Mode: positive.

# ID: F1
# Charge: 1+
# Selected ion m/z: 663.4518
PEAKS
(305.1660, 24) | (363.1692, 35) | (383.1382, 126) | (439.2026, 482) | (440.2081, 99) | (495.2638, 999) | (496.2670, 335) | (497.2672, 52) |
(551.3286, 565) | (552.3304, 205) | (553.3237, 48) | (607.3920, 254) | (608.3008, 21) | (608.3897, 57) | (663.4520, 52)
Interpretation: Level 2: Tris(2,4-di-tert-butylphenyl)phosphate | C42H63O4P | [M+H]+ | CC(C)(C)c1ccc(OP(=O)(Oc2ccc(C(C)(C)C)cc2C(C)(C)C)Oc2ccc(C(C)(C)C)cc2C(C)(C)C)c(C(C)(C)C)c1 A positional isomer or stereoisomer could give the same spectrum. Belongs to Organic acids and derivatives / Organic phosphoric acids and derivatives. Retention 616 s.
Fragment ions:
- 663.4520: precursor
- 607.3920: C38H56O4P+
- 551.3286: C34H48O4P+
- 495.2638: C30H40O4P+
- 439.2026: C26H32O4P+
- 383.1382: C22H24O4P+

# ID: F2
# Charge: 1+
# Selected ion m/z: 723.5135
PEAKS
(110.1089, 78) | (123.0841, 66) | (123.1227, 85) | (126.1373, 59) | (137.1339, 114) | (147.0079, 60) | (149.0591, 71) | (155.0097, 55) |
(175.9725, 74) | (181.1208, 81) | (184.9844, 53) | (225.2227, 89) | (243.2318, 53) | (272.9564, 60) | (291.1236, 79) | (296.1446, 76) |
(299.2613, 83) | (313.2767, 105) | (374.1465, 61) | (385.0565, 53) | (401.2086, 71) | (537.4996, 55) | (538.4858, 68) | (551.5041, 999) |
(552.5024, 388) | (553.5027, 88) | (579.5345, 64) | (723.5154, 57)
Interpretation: Likely formula C38H75O10P ([M+H]+, ion C38H76O10P+). Class: Glycerophospholipids. (p = 0.90). Retention 515 s.
Fragment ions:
- 723.5154: precursor
- 579.5345: C37H71O4+
- 551.5041: C35H67O4+
- 313.2767: C19H37O3+
- 299.2613: C18H35O3+
- 243.2318: C15H31O2+
- 225.2227: C15H29O+
- 184.9844: C3H6O7P+
- 155.0097: C3H8O5P+
- 149.0591: C9H9O2+
- 137.1339: C10H17+

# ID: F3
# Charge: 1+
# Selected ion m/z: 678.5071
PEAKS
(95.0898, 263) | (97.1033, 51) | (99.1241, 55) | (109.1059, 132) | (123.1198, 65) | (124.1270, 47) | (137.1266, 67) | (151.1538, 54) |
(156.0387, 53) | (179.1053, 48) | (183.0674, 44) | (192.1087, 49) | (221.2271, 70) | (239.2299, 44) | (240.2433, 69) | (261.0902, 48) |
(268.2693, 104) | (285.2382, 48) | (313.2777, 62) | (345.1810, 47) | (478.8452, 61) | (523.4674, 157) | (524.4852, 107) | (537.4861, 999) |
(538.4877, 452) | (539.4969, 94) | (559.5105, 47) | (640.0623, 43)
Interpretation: Lipid: PE 31:0 (C36H72NO8P, [M+H]+). Only the total of carbons and double bonds is known. Retention 497 s.
Fragment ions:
- 537.4861: C34H65O4+
- 345.1810: C17H30O5P+
- 221.2271: C16H29+

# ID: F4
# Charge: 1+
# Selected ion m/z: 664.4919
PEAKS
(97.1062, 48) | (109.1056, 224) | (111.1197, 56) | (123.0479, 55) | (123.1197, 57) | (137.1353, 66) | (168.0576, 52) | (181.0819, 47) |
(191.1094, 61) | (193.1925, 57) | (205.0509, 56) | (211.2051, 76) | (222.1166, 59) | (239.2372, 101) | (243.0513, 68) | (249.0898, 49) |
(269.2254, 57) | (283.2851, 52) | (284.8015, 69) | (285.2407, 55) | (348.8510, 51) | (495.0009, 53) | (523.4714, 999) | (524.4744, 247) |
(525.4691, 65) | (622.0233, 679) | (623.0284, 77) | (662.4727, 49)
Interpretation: phosphatidylethanolamine; PE 30:0; C35H70NO8P; [M+H]+. Retention 482 s.
Fragment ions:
- 523.4714: C33H63O4+
- 285.2407: C17H33O3+
- 269.2254: C20H29+
- 239.2372: C16H31O+
- 211.2051: C14H27O+
- 205.0509: C11H9O4+

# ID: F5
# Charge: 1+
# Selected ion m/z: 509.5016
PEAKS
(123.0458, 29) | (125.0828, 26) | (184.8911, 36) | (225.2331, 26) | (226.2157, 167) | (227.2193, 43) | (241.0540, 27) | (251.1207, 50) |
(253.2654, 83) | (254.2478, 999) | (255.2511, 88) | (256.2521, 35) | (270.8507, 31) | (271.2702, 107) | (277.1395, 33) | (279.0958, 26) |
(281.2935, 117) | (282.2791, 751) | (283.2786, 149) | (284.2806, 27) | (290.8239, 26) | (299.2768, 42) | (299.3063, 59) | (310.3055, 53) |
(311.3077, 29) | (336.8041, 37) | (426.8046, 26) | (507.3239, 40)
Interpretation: Likely formula C32H64N2O2 ([M+H]+, ion C32H65N2O2+). Class: Fatty Acyls. (p = 0.92). Retention 581 s.
Structure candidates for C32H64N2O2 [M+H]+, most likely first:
- N-[2-(tetradecanoylamino)ethyl]hexadecanamide, CCCCCCCCCCCCCCCC(=O)NCCNC(=O)CCCCCCCCCCCCC 50%
- none of these 50%
Fragment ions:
- 299.3063: C18H39N2O+
- 282.2791: C18H36NO+
- 281.2935: C18H37N2+
- 254.2478: C16H32NO+
- 253.2654: C16H33N2+
- 226.2157: C14H28NO+

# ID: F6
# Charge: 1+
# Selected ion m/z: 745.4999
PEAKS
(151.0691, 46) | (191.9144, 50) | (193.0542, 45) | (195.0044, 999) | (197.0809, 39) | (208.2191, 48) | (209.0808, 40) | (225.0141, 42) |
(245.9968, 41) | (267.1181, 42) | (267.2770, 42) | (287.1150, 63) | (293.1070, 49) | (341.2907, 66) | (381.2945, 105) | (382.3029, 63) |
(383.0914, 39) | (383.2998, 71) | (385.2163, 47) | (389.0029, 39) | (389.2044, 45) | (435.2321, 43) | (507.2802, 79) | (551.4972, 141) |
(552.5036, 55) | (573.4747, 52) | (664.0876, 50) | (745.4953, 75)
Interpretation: Likely formula C38H75O10P ([M+Na]+, ion C38H75NaO10P+). Class: Glycerophospholipids. (p = 1.00). Retention 473 s.
Fragment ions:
- 745.4953: precursor
- 287.1150: C13H19O7+
- 225.0141: C4H11NaO7P+

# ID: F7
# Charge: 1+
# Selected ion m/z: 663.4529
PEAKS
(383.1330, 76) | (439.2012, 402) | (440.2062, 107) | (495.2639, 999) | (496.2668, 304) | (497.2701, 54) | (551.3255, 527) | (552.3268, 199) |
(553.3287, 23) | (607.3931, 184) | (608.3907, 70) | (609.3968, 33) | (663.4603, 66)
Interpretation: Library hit: Tris(2,4-di-tert-butylphenyl)phosphate; C42H63O4P; [M+H]+; c1c(C(C)(C)C)ccc(OP(=O)(Oc2ccc(C(C)(C)C)cc2C(C)(C)C)Oc2ccc(C(C)(C)C)cc2C(C)(C)C)c1C(C)(C)C. (Organic acids and derivatives / Organic phosphoric acids and derivatives). Retention 615 s.
Fragment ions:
- 663.4603: precursor
- 607.3931: C38H56O4P+
- 551.3255: C34H48O4P+
- 495.2639: C30H40O4P+
- 439.2012: C26H32O4P+

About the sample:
MS platform: maXis
Run type: blank
Title: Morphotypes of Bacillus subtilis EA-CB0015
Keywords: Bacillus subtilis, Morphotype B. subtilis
